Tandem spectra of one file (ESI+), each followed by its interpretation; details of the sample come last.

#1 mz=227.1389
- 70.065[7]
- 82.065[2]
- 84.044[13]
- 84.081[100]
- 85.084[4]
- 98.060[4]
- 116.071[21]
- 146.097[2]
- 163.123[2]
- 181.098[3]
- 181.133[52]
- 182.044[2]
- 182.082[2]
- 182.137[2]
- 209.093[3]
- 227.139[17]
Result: Fragments: 181.133 C10H17N2O+, 116.071 C5H10NO2+, 98.060 C5H8NO+, 84.081 C5H10N+, 84.044 C4H6NO+, 70.065 C4H8N+. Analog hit: gamma-L-Glutamyl-L-pipecolic acid | NC(CCC(=O)N1CCCCC1C(=O)O)C(=O)O | [M+H]+ | delta -31.9898 | -O2. Ion C11H19N2O3+, neutral C11H18N2O3. The link is tentative. Observed at 0.5 min.

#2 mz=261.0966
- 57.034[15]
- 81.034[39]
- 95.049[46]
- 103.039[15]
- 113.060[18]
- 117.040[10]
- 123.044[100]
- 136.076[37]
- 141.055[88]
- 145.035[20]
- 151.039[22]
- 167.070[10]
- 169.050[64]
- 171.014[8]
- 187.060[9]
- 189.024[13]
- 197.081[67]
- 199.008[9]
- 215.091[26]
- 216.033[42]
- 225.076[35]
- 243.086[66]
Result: Fragment formulas: 243.086 C11H15O6+, 197.081 C10H13O4+, 141.055 C7H9O3+, 123.044 C7H7O2+. The ion is C11H17O7+. Confidence 1.00. Observed at 0.5 min.

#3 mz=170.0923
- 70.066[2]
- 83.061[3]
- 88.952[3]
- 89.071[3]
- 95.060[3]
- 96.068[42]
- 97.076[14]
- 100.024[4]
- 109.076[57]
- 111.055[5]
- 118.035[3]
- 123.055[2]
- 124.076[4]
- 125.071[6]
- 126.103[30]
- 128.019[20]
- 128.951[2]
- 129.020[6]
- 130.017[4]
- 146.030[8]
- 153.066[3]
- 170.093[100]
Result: Tentative: 3-methylhistidine (C7H11N3O2, [M+H]+), Cn1cncc1CC(N)C(=O)O, or a close isomer. Could also be 1-Methyl-L-histidine (Cn1cnc(CC(N)C(=O)O)c1). Compound class: Organic acids and derivatives / Carboxylic acids and derivatives. Observed at 0.6 min.

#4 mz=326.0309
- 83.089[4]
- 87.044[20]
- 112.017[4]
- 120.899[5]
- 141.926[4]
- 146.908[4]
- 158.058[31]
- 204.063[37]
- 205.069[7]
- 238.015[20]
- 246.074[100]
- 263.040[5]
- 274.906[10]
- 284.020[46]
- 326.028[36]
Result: C11H13NNaO7S+; most likely C11H13NO7S as [M+Na]+. No structure assigned. Likely class: Carboxylic acids and derivatives. Another ion of the same compound would help confirm this. Confidence 0.92. Observed at 0.7 min.

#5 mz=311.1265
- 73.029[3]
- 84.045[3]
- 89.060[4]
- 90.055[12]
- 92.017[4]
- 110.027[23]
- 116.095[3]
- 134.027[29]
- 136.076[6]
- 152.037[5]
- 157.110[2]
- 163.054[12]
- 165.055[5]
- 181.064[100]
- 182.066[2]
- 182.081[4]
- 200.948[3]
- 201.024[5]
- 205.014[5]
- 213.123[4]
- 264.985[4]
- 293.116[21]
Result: Fragment formulas: 181.064 C5H13N2O3S+, 134.027 C4H8NO2S+, 110.027 C2H8NO2S+. C11H23N2O6S+; most likely C11H22N2O6S as [M+H]+. No structure assigned. Likely class: Carboxylic acids and derivatives. Confidence 0.97. Observed at 0.4 min.
Chance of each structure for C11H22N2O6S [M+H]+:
CC(C)(CO)C(O)C(=O)NCCC(=O)NCCS(=O)O (in silico): 0.20
other: 0.80

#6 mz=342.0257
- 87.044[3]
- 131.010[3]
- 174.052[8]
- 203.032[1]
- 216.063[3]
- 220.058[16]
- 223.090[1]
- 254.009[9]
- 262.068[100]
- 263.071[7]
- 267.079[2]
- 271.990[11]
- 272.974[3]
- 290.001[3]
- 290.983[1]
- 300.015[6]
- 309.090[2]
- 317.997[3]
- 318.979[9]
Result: C11H13NNaO8S+; most likely C11H13NO8S as [M+Na]+. No structure assigned. Likely class: Carboxylic acids and derivatives. Another ion of the same compound would help confirm this. Confidence 0.92. Observed at 0.6 min.

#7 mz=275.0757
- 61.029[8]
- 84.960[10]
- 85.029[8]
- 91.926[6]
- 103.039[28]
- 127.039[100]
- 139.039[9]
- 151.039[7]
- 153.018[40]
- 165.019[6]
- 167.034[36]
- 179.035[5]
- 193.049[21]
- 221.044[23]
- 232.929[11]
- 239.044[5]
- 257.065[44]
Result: Peaks explained: 257.065 C11H13O7+, 221.044 C11H9O5+, 167.034 C8H7O4+, 153.018 C7H5O4+, 127.039 C6H7O3+, 103.039 C4H7O3+. Ion formula probably C11H15O8+. Confidence 0.85. Observed at 0.9 min.

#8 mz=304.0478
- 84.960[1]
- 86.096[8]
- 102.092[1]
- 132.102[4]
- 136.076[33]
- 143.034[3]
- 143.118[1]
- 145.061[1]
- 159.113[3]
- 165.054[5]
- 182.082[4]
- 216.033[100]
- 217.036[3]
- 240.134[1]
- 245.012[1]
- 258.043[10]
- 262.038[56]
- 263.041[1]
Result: Fragments: 262.038 C9H12NO6S+, 216.033 C8H10NO4S+, 136.076 C8H10NO+. C11H14NO7S+; most likely C11H13NO7S as [M+H]+. No structure assigned. Likely class: Carboxylic acids and derivatives. Confidence 0.99. Observed at 0.7 min.
Chance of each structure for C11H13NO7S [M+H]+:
2-acetamido-3-(4-sulfooxyphenyl)propanoic acid, CC(=O)NC(Cc1ccc(OS(=O)(=O)O)cc1)C(=O)O (in silico): 0.22
other: 0.78

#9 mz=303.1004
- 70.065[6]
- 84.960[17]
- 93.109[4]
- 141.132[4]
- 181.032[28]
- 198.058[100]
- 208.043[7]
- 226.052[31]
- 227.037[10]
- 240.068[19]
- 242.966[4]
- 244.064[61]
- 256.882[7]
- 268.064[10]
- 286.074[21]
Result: Main product ions: 244.064 C10H14NO4S+, 198.058 C9H12NO2S+, 181.032 C9H9O2S+. C12H19N2O5S+; most likely C12H15NO5S as [M+NH4]+. No structure assigned. Likely class: Carboxylic acids and derivatives. Confidence 0.98. Observed at 1.6 min.

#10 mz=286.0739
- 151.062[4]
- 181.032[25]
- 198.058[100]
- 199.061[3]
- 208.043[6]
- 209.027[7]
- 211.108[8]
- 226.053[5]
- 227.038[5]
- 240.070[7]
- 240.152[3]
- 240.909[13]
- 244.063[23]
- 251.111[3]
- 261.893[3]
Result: Assigned ions: 244.063 C10H14NO4S+, 198.058 C9H12NO2S+, 181.032 C9H9O2S+. C12H16NO5S+; most likely C12H15NO5S as [M+H]+. No structure assigned. Likely class: Carboxylic acids and derivatives. Confidence 1.00. Observed at 0.9 min.

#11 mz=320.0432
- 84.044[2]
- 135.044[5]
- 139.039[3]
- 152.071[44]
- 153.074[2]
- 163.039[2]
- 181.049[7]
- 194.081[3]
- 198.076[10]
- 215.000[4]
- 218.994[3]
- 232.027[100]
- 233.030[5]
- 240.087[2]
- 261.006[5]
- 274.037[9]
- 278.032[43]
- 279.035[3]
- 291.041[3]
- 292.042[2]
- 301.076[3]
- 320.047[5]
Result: Fragments: 232.027 C8H10NO5S+, 152.071 C8H10NO2+. C11H14NO8S+; most likely C11H13NO8S as [M+H]+. No structure assigned. Likely class: Carboxylic acids and derivatives. Confidence 0.99. Observed at 0.5 min.
Chance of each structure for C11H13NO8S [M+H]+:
CC(=O)NC(Cc1ccc(O)c(OS(=O)(=O)O)c1)C(=O)O (in silico): 0.15
CC(=O)NC(Cc1ccc(OS(=O)(=O)O)c(O)c1)C(=O)O (in silico): 0.06
other: 0.79

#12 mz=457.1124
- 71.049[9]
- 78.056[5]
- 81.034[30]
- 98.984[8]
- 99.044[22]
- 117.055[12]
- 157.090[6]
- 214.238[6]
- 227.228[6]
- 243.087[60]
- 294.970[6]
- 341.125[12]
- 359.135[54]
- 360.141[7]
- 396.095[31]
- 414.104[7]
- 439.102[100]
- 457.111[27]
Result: Assigned ions: 439.102 C17H20N4O8P+, 396.095 C16H19N3O7P+, 359.135 C17H19N4O5+, 81.034 C5H5O+. Tentative: flavin mononucleotide (C17H21N4O9P, [M+H]+), c12nc3cc(C)c(C)cc3n(CC(O)C(O)C(O)COP(=O)(O)O)c-1nc(=O)[nH]c2=O, or a close isomer. Belongs to Nucleosides, nucleotides, and analogues > Flavin nucleotides. Observed at 1.6 min.

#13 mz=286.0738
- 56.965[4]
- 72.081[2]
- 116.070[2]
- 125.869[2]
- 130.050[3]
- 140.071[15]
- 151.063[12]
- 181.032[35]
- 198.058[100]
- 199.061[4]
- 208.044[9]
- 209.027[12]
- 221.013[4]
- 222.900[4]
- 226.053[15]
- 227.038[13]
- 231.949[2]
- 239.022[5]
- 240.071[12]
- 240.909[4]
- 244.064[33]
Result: Fragment formulas: 244.064 C10H14NO4S+, 198.058 C9H12NO2S+, 181.032 C9H9O2S+, 140.071 C7H10NO2+. C12H16NO5S+; most likely C12H15NO5S as [M+H]+. No structure assigned. Likely class: Carboxylic acids and derivatives. Confidence 0.99. Observed at 1.6 min.

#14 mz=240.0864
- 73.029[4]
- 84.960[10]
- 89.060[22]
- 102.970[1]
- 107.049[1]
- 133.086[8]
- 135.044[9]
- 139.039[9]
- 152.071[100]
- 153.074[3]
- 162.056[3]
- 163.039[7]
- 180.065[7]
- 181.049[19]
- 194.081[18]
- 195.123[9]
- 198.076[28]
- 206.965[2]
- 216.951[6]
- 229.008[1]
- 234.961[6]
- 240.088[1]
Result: The precursor loses C2H2O (ketene) to 198.076, CH2O2 (formic acid (or H2O + CO)) to 194.081. Level 3: C11H13NO5 | [M+H]+ | N-Acetyl-3-hydroxy-L-tyrosine or isomer | CC(=O)NC(Cc1ccc(O)c(O)c1)C(=O)O. Class: Organic acids and derivatives > Carboxylic acids and derivatives. Observed at 0.6 min.

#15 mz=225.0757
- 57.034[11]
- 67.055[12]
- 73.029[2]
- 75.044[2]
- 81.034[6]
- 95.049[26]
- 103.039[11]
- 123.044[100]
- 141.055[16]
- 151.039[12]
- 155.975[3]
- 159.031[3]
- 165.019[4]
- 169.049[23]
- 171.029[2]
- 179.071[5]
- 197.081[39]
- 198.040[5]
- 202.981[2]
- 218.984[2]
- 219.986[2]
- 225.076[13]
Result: The ion is C11H13O5+. Confidence 0.99. Observed at 0.5 min.

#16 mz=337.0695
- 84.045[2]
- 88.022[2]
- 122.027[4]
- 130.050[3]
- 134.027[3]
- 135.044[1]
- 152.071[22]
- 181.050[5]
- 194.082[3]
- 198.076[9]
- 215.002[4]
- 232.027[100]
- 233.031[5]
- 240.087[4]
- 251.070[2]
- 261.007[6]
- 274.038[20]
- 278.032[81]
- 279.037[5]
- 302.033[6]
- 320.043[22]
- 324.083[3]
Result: Fragment formulas: 320.043 C11H14NO8S+, 278.032 C9H12NO7S+, 232.027 C8H10NO5S+. C11H17N2O8S+; most likely C11H13NO8S as [M+NH4]+. No structure assigned. Likely class: Carboxylic acids and derivatives. Confidence 0.99. Observed at 0.6 min.
Chance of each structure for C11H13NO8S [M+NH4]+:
CC(=O)NC(Cc1ccc(O)c(OS(=O)(=O)O)c1)C(=O)O (in silico): 0.12
CC(=O)NC(Cc1ccc(OS(=O)(=O)O)c(O)c1)C(=O)O (in silico): 0.05
other: 0.83

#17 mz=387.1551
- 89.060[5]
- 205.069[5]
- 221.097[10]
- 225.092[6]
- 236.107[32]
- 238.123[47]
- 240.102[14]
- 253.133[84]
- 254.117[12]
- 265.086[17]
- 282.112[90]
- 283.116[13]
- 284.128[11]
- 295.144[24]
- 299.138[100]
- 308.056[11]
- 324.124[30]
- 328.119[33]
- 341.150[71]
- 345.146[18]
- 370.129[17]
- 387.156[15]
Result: Assigned ions: 341.150 C19H21N2O4+, 328.119 C18H18NO5+, 299.138 C17H19N2O3+, 282.112 C17H16NO3+, 253.133 C16H17N2O+, 238.123 C16H16NO+. C20H23N2O6+; most likely C20H22N2O6 as [M+H]+. No structure assigned. Likely class: Carboxylic acids and derivatives. Confidence 0.90. Observed at 1.6 min.

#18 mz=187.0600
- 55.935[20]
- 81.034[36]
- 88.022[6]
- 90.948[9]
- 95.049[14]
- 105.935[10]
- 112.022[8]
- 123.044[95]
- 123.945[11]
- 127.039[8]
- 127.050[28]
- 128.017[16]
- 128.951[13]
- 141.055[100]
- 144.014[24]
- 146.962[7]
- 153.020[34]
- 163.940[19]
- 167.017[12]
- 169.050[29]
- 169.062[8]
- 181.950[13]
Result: Fragments: 141.055 C7H9O3+, 123.044 C7H7O2+. C8H11O5+; most likely C8H10O5 as [M+H]+. No structure assigned. Confidence 0.93. Observed at 0.5 min.

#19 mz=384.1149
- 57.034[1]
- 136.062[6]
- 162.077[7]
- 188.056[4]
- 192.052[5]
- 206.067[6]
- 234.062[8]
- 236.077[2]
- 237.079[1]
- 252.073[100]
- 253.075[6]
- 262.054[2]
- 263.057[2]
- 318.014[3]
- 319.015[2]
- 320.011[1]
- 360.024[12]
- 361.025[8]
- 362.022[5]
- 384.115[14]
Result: Fragment formulas: 206.067 C8H8N5O2+, 192.052 C7H6N5O2+, 162.077 C7H8N5+, 136.062 C5H6N5+. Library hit: S-N6-succinyladenosine; C14H17N5O8; [M+H]+; O=C(O)CC(Nc1ncnc2c1ncn2C1OC(CO)C(O)C1O)C(=O)O. Belongs to Nucleosides, nucleotides, and analogues / Purine nucleosides. Observed at 0.6 min.

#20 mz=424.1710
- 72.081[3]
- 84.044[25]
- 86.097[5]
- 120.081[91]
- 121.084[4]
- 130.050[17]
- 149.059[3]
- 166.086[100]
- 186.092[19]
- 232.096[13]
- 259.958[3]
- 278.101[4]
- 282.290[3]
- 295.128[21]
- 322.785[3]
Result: Main product ions: 166.086 C9H12NO2+, 120.081 C8H10N+, 84.044 C4H6NO+. C19H26N3O8+; most likely C19H25N3O8 as [M+H]+. No structure assigned. Likely class: Carboxylic acids and derivatives. Confidence 1.00. Observed at 1.6 min.
Chance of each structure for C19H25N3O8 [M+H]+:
NC(CCC(=O)NC(CCC(=O)NC(Cc1ccccc1)C(=O)O)C(=O)O)C(=O)O (in silico): 0.17
NC(CCC(=O)NC(CCC(=O)O)C(=O)NC(Cc1ccccc1)C(=O)O)C(=O)O (in silico): 0.03
other: 0.80

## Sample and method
Source given for the study: environmental samples
Instrument: Q Exactive
Preparation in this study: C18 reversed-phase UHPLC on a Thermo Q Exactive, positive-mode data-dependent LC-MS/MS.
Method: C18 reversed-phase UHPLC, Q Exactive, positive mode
Data set: EMP 500 Metabolomics
MassIVE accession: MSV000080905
